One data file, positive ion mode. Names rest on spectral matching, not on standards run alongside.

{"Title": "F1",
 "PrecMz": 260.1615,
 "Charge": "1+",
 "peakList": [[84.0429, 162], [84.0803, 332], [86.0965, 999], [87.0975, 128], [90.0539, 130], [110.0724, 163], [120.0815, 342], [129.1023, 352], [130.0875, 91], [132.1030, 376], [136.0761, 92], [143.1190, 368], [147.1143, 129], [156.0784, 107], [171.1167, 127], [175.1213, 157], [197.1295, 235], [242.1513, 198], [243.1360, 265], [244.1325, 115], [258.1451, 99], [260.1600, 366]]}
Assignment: Ion C11H22N3O4+, likely [M+H]+ of C11H21N3O4; structure open. Class: Carboxylic acids and derivatives. It comes off at 1.8 min.
Peak formulas, by exact mass: 84.0803: C5H10N+ | 86.0965: C5H12N+ | 90.0539: C3H8NO2+ | 110.0724: C5H8N3+ | 120.0815: C8H10N+ | 129.1023: C6H13N2O+ | 130.0875: C6H12NO2+ | 132.1030: C6H14NO2+ | 136.0761: C8H10NO+ | 143.1190: C7H15N2O+ | 147.1143: C6H15N2O2+ | 197.1295: C10H17N2O2+ | 242.1513: C11H20N3O3+ | 243.1360: C11H19N2O4+ | 260.1600: C11H22N3O4+ precursor
Structure candidates for C11H21N3O4 [M+H]+, most likely first: Gly-Ile-Ala, CCC(C)C(NC(=O)CN)C(=O)NC(C)C(=O)O 9% | Gly-Ala-Ile, CCC(C)C(NC(=O)C(C)NC(=O)CN)C(=O)O 6% | Ala-Gly-Ile, CCC(C)C(NC(=O)CNC(=O)C(C)N)C(=O)O 4% | Gly-Leu-Ala, CC(C)CC(NC(=O)CN)C(=O)NC(C)C(=O)O 3% | something else 78%

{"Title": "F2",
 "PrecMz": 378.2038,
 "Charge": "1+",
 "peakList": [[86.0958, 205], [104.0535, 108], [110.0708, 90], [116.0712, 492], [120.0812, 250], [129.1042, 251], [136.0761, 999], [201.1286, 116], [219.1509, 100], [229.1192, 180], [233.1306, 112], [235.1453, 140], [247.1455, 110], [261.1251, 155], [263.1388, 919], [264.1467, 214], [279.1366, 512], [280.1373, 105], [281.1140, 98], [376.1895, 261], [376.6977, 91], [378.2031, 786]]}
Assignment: Ion C19H28N3O5+, likely [M+H]+ of C19H27N3O5; structure open. Class: Carboxylic acids and derivatives. It comes off at 2.0 min.
Peak formulas, by exact mass: 86.0958: C5H12N+ | 110.0708: C5H8N3+ | 116.0712: C5H10NO2+ | 120.0812: C8H10N+ | 136.0761: C8H10NO+ | 201.1286: C14H17O+ | 219.1509: C13H19N2O+ | 229.1192: C10H17N2O4+ | 233.1306: C13H17N2O2+ | 235.1453: C13H19N2O2+ | 247.1455: C14H19N2O2+ | 261.1251: C14H17N2O3+ | 263.1388: C14H19N2O3+ | 279.1366: C14H19N2O4+ | 281.1140: C13H17N2O5+ | 378.2031: C19H28N3O5+ precursor
Structure candidates for C19H27N3O5 [M+H]+, most likely first: Val-Tyr-Pro, CC(C)C(N)C(=O)NC(Cc1ccc(O)cc1)C(=O)N1CCCC1C(=O)O 13% | Tyr-Val-Pro, CC(C)C(NC(=O)C(N)Cc1ccc(O)cc1)C(=O)N1CCCC1C(=O)O 4% | something else 83%

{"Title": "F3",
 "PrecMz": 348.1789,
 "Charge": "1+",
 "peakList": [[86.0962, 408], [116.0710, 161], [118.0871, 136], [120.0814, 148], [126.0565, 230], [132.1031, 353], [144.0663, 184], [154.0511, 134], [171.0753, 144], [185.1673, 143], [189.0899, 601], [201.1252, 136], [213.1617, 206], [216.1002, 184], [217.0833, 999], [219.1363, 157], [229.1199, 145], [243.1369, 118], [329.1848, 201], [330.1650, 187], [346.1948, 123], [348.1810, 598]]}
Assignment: Ion C14H26N3O7+, likely [M+H]+ of C14H25N3O7; structure open. It comes off at 1.8 min.
Peak formulas, by exact mass: 86.0962: C5H12N+ | 116.0710: C5H10NO2+ | 118.0871: C5H12NO2+ | 120.0814: C8H10N+ | 126.0565: C6H8NO2+ | 132.1031: C6H14NO2+ | 144.0663: C6H10NO3+ | 154.0511: C7H8NO3+ | 201.1252: C9H17N2O3+ | 213.1617: C11H21N2O2+ | 217.0833: C8H13N2O5+ | 219.1363: C9H19N2O4+ | 229.1199: C10H17N2O4+ | 243.1369: C11H19N2O4+ | 330.1650: C14H24N3O6+ | 348.1810: C14H26N3O7+ precursor

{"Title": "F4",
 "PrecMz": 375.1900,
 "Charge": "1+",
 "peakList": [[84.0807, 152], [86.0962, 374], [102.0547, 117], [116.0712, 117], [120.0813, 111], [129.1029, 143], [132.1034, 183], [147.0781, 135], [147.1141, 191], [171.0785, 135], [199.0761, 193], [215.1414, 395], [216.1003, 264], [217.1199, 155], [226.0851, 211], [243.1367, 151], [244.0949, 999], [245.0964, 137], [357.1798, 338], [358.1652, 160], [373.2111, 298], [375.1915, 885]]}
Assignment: Ion C15H27N4O7+, likely [M+H]+ of C15H26N4O7; structure open. It comes off at 1.8 min.
Peak formulas, by exact mass: 84.0807: C5H10N+ | 86.0962: C5H12N+ | 102.0547: C4H8NO2+ | 116.0712: C5H10NO2+ | 120.0813: C8H10N+ | 129.1029: C6H13N2O+ | 132.1034: C6H14NO2+ | 147.0781: C5H11N2O3+ | 147.1141: C6H15N2O2+ | 171.0785: C7H11N2O3+ | 199.0761: C13H11O2+ | 215.1414: C10H19N2O3+ | 217.1199: C9H17N2O4+ | 357.1798: C15H25N4O6+ | 358.1652: C15H24N3O7+ | 375.1915: C15H27N4O7+ precursor

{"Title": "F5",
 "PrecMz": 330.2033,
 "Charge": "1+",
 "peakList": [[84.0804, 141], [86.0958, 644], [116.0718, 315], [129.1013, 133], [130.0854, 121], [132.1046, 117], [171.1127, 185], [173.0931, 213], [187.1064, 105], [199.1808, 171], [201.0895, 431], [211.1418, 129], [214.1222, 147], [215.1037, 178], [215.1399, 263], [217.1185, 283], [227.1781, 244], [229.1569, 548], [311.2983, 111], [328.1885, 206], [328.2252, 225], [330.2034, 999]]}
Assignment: Ion C15H28N3O5+, likely [M+H]+ of C15H27N3O5; structure open. Class: Carboxylic acids and derivatives. It comes off at 2.0 min.
Peak formulas, by exact mass: 84.0804: C5H10N+ | 86.0958: C5H12N+ | 116.0718: C5H10NO2+ | 129.1013: C6H13N2O+ | 130.0854: C6H12NO2+ | 171.1127: C8H15N2O2+ | 173.0931: C7H13N2O3+ | 199.1808: C11H23N2O+ | 214.1222: C14H16NO+ | 215.1037: C9H15N2O4+ | 215.1399: C10H19N2O3+ | 217.1185: C9H17N2O4+ | 227.1781: C12H23N2O2+ | 229.1569: C11H21N2O3+ | 330.2034: C15H28N3O5+ precursor

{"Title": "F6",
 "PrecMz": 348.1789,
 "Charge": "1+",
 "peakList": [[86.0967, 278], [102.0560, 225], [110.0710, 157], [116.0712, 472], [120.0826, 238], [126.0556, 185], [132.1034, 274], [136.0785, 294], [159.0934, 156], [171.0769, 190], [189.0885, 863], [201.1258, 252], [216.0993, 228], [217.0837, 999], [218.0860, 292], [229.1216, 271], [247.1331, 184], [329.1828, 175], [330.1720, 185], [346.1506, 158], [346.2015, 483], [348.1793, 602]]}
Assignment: Ion C14H26N3O7+, likely [M+H]+ of C14H25N3O7; structure open. It comes off at 1.9 min.
Peak formulas, by exact mass: 86.0967: C5H12N+ | 102.0560: C4H8NO2+ | 110.0710: C5H8N3+ | 116.0712: C5H10NO2+ | 120.0826: C8H10N+ | 126.0556: C6H8NO2+ | 132.1034: C6H14NO2+ | 159.0934: C10H11N2+ | 171.0769: C7H11N2O3+ | 189.0885: C7H13N2O4+ | 216.0993: C8H14N3O4+ | 217.0837: C8H13N2O5+ | 348.1793: C14H26N3O7+ precursor

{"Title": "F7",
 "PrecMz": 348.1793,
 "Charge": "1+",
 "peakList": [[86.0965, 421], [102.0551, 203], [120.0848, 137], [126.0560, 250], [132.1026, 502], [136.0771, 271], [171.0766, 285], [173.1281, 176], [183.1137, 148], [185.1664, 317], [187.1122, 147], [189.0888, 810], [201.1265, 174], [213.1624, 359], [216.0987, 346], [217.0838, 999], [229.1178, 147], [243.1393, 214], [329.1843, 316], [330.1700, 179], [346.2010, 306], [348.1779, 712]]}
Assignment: Ion C14H26N3O7+, likely [M+H]+ of C14H25N3O7; structure open. It comes off at 1.8 min.
Peak formulas, by exact mass: 86.0965: C5H12N+ | 102.0551: C4H8NO2+ | 126.0560: C6H8NO2+ | 132.1026: C6H14NO2+ | 136.0771: C8H10NO+ | 171.0766: C7H11N2O3+ | 173.1281: C8H17N2O2+ | 183.1137: C9H15N2O2+ | 185.1664: C10H21N2O+ | 187.1122: C13H15O+ | 189.0888: C7H13N2O4+ | 213.1624: C11H21N2O2+ | 216.0987: C8H14N3O4+ | 217.0838: C8H13N2O5+ | 229.1178: C10H17N2O4+ | 330.1700: C14H24N3O6+ | 348.1779: C14H26N3O7+ precursor

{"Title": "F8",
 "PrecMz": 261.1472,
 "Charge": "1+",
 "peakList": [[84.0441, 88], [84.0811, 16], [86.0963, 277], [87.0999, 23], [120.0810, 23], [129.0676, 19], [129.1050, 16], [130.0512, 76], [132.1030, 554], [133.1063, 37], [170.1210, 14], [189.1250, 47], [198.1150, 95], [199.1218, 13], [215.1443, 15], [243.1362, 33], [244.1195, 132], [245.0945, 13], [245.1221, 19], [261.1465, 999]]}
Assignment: Ion formula C11H21N2O5+; adduct and structure open. Class: Carboxylic acids and derivatives. It comes off at 1.9 min.
Peak formulas, by exact mass: 84.0441: C4H6NO+ | 86.0963: C5H12N+ | 120.0810: C8H10N+ | 130.0512: C5H8NO3+ | 132.1030: C6H14NO2+ | 189.1250: C8H17N2O3+ | 243.1362: C11H19N2O4+ | 244.1195: C11H18NO5+ | 261.1465: C11H21N2O5+ precursor

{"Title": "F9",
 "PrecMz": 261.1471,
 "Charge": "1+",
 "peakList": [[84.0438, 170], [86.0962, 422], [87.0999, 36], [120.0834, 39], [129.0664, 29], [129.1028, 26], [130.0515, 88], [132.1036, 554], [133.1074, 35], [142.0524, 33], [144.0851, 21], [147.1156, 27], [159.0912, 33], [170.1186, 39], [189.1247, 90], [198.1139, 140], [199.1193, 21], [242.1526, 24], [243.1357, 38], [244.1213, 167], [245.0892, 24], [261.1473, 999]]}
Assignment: Formula C11H20N2O5, ion [M+H]+. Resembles gamma-Glutamylleucine (CC(C)CC(N=C(O)CCC(N)C(=O)O)C(=O)O) but not peak for peak; possibly an isomer. (Organic acids and derivatives > Carboxylic acids and derivatives). It comes off at 1.9 min.
Peak formulas, by exact mass: 84.0438: C4H6NO+ | 86.0962: C5H12N+ | 130.0515: C5H8NO3+ | 132.1036: C6H14NO2+ | 170.1186: C9H16NO2+ | 198.1139: C10H16NO3+ | 243.1357: C11H19N2O4+ | 261.1473: C11H21N2O5+ precursor

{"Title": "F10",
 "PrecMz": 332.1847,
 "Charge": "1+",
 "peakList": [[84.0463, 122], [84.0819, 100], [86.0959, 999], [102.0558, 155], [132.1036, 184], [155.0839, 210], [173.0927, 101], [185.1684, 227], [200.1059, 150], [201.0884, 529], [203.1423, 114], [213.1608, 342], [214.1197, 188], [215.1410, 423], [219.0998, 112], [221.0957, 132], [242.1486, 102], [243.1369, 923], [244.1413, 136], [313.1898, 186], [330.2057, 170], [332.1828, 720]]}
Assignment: Ion C14H26N3O6+, likely [M+H]+ of C14H25N3O6; structure open. It comes off at 1.8 min.
Peak formulas, by exact mass: 84.0819: C5H10N+ | 86.0959: C5H12N+ | 102.0558: C4H8NO2+ | 132.1036: C6H14NO2+ | 173.0927: C7H13N2O3+ | 200.1059: C13H14NO+ | 201.0884: C8H13N2O4+ | 213.1608: C11H21N2O2+ | 214.1197: C9H16N3O3+ | 215.1410: C10H19N2O3+ | 219.0998: C8H15N2O5+ | 242.1486: C11H20N3O3+ | 332.1828: C14H26N3O6+ precursor

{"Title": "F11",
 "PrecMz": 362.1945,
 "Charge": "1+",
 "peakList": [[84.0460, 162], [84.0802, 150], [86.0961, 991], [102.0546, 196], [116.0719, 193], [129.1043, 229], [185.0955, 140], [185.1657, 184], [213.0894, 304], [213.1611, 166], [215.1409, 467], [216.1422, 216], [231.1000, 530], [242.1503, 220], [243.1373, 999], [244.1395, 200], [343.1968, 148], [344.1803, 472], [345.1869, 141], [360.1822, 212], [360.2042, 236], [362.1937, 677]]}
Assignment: Ion C15H28N3O7+, likely [M+H]+ of C15H27N3O7; structure open. It comes off at 1.8 min.
Peak formulas, by exact mass: 84.0460: C4H6NO+ | 84.0802: C5H10N+ | 86.0961: C5H12N+ | 102.0546: C4H8NO2+ | 116.0719: C5H10NO2+ | 185.1657: C10H21N2O+ | 213.0894: C9H13N2O4+ | 213.1611: C11H21N2O2+ | 215.1409: C10H19N2O3+ | 231.1000: C9H15N2O5+ | 242.1503: C11H20N3O3+ | 344.1803: C15H26N3O6+ | 362.1937: C15H28N3O7+ precursor

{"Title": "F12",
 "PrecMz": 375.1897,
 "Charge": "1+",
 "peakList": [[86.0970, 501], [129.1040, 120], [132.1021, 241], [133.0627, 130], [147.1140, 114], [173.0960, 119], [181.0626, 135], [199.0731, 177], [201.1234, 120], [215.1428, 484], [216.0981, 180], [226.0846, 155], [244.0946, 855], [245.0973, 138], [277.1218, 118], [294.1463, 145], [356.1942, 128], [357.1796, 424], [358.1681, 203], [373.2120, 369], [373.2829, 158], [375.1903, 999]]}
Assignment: Ion C15H27N4O7+, likely [M+H]+ of C15H26N4O7; structure open. It comes off at 1.8 min.
Peak formulas, by exact mass: 86.0970: C5H12N+ | 129.1040: C6H13N2O+ | 132.1021: C6H14NO2+ | 133.0627: C4H9N2O3+ | 147.1140: C6H15N2O2+ | 173.0960: C12H13O+ | 181.0626: C8H9N2O3+ | 199.0731: C8H11N2O4+ | 201.1234: C9H17N2O3+ | 216.0981: C8H14N3O4+ | 244.0946: C9H14N3O5+ | 277.1218: C14H17N2O4+ | 294.1463: C14H20N3O4+ | 357.1796: C15H25N4O6+ | 375.1903: C15H27N4O7+ precursor

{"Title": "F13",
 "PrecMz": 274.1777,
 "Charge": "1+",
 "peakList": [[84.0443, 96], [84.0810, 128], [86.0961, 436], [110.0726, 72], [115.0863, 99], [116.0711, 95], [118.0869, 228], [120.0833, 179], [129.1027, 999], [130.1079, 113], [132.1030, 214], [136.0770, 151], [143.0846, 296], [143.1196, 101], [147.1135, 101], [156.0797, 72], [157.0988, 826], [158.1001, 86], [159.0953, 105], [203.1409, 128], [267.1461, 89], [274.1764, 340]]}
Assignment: Ion C12H24N3O4+, likely [M+H]+ of C12H23N3O4; structure open. It comes off at 1.8 min.
Peak formulas, by exact mass: 84.0443: C4H6NO+ | 84.0810: C5H10N+ | 86.0961: C5H12N+ | 110.0726: C5H8N3+ | 115.0863: C5H11N2O+ | 116.0711: C5H10NO2+ | 118.0869: C5H12NO2+ | 129.1027: C6H13N2O+ | 132.1030: C6H14NO2+ | 136.0770: C8H10NO+ | 143.0846: C11H11+ | 143.1196: C7H15N2O+ | 147.1135: C6H15N2O2+ | 157.0988: C7H13N2O2+ | 203.1409: C9H19N2O3+ | 274.1764: C12H24N3O4+ precursor

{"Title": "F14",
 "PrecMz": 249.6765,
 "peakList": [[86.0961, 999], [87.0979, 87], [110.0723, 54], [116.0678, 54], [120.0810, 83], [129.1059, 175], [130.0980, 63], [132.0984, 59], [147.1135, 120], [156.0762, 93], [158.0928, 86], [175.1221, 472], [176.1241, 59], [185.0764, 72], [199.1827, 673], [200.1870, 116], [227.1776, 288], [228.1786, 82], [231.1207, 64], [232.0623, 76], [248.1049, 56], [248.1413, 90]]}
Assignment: Unknown. It comes off at 1.9 min.

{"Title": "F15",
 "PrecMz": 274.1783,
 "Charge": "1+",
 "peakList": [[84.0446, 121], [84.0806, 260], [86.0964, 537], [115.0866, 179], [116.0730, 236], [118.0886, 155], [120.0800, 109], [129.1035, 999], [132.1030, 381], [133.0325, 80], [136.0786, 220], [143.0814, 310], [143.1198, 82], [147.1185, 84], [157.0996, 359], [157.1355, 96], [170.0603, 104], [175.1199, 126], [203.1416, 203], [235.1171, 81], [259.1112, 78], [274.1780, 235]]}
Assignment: Ion C12H24N3O4+, likely [M+H]+ of C12H23N3O4; structure open. It comes off at 1.9 min.
Peak formulas, by exact mass: 84.0446: C4H6NO+ | 84.0806: C5H10N+ | 86.0964: C5H12N+ | 115.0866: C5H11N2O+ | 120.0800: C8H10N+ | 129.1035: C6H13N2O+ | 132.1030: C6H14NO2+ | 143.0814: C6H11N2O2+ | 143.1198: C7H15N2O+ | 147.1185: C11H15+ | 157.1355: C8H17N2O+ | 274.1780: C12H24N3O4+ precursor

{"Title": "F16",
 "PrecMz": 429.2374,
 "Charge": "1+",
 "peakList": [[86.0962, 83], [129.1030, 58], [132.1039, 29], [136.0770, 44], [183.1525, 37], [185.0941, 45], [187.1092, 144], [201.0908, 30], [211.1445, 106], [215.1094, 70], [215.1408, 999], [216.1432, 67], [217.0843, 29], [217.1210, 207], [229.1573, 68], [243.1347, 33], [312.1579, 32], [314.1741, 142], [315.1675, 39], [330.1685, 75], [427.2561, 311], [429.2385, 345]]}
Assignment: Ion C19H33N4O7+, likely [M+H]+ of C19H32N4O7; structure open. It comes off at 2.0 min.
Peak formulas, by exact mass: 86.0962: C5H12N+ | 129.1030: C6H13N2O+ | 136.0770: C8H10NO+ | 185.0941: C8H13N2O3+ | 187.1092: C8H15N2O3+ | 211.1445: C11H19N2O2+ | 215.1408: C10H19N2O3+ | 314.1741: C14H24N3O5+ | 330.1685: C14H24N3O6+ | 429.2385: C19H33N4O7+ precursor

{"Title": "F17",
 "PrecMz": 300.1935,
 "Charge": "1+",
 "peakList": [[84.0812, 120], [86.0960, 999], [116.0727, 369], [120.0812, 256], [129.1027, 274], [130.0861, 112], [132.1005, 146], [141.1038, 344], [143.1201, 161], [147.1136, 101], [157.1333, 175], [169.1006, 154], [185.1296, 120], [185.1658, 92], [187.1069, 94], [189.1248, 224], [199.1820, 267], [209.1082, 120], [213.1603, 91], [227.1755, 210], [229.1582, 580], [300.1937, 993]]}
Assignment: Ion C14H26N3O4+, likely [M+H]+ of C14H25N3O4; structure open. It comes off at 2.0 min.
Peak formulas, by exact mass: 84.0812: C5H10N+ | 86.0960: C5H12N+ | 120.0812: C8H10N+ | 129.1027: C6H13N2O+ | 130.0861: C6H12NO2+ | 141.1038: C7H13N2O+ | 147.1136: C6H15N2O2+ | 157.1333: C8H17N2O+ | 169.1006: C13H13+ | 185.1296: C9H17N2O2+ | 185.1658: C10H21N2O+ | 187.1069: C8H15N2O3+ | 189.1248: C8H17N2O3+ | 199.1820: C11H23N2O+ | 213.1603: C11H21N2O2+ | 227.1755: C12H23N2O2+ | 300.1937: C14H26N3O4+ precursor

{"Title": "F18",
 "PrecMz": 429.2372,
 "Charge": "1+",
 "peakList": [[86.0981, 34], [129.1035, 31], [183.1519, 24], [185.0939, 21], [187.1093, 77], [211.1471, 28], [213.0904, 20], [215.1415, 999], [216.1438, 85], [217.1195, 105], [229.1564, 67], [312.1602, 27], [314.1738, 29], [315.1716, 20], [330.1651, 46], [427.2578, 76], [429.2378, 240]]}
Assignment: Ion C19H33N4O7+, likely [M+H]+ of C19H32N4O7; structure open. It comes off at 2.0 min.
Peak formulas, by exact mass: 187.1093: C8H15N2O3+ | 215.1415: C10H19N2O3+ | 217.1195: C9H17N2O4+ | 229.1564: C11H21N2O3+ | 330.1651: C14H24N3O6+ | 429.2378: C19H33N4O7+ precursor
Structure candidates for C19H32N4O7 [M+H]+, most likely first: CC(C)C(N)C(=O)NC(CC(=O)O)C(=O)N1CCCC1C(=O)NC(C(=O)O)C(C)C (in silico) 6% | CC(C)C(NC(=O)C1CCCN1C(=O)C(NC(=O)C(N)CC(=O)O)C(C)C)C(=O)O (in silico) 6% | something else 88%

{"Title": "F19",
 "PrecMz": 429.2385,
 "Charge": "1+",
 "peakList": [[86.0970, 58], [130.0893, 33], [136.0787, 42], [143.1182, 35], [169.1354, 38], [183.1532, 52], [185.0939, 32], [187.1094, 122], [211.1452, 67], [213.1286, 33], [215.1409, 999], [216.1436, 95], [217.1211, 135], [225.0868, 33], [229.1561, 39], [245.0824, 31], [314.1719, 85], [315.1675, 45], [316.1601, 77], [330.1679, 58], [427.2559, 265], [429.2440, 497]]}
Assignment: Ion C19H33N4O7+, likely [M+H]+ of C19H32N4O7; structure open. It comes off at 2.0 min.
Peak formulas, by exact mass: 86.0970: C5H12N+ | 187.1094: C8H15N2O3+ | 211.1452: C11H19N2O2+ | 215.1409: C10H19N2O3+ | 314.1719: C14H24N3O5+ | 315.1675: C13H23N4O5+ | 330.1679: C14H24N3O6+

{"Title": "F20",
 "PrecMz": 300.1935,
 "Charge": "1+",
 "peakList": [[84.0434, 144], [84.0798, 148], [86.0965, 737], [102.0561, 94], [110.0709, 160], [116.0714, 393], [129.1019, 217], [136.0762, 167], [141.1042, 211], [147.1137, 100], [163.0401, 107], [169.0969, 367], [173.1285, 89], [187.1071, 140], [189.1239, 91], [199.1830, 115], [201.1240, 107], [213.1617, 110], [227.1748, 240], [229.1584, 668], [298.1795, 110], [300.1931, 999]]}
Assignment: Ion C14H26N3O4+, likely [M+H]+ of C14H25N3O4; structure open. It comes off at 2.0 min.
Peak formulas, by exact mass: 84.0434: C4H6NO+ | 84.0798: C5H10N+ | 86.0965: C5H12N+ | 102.0561: C4H8NO2+ | 110.0709: C5H8N3+ | 116.0714: C5H10NO2+ | 129.1019: C6H13N2O+ | 136.0762: C8H10NO+ | 147.1137: C6H15N2O2+ | 163.0401: C9H7O3+ | 169.0969: C8H13N2O2+ | 173.1285: C8H17N2O2+ | 187.1071: C8H15N2O3+ | 189.1239: C8H17N2O3+ | 199.1830: C11H23N2O+ | 201.1240: C9H17N2O3+ | 213.1617: C11H21N2O2+ | 227.1748: C12H23N2O2+ | 300.1931: C14H26N3O4+ precursor

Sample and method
Species: Mus musculus
Acquired on: maXis
Preparation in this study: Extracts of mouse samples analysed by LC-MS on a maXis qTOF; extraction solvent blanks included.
This injection: genotype: Cd8a knockout; model: MUP-uPA
Study: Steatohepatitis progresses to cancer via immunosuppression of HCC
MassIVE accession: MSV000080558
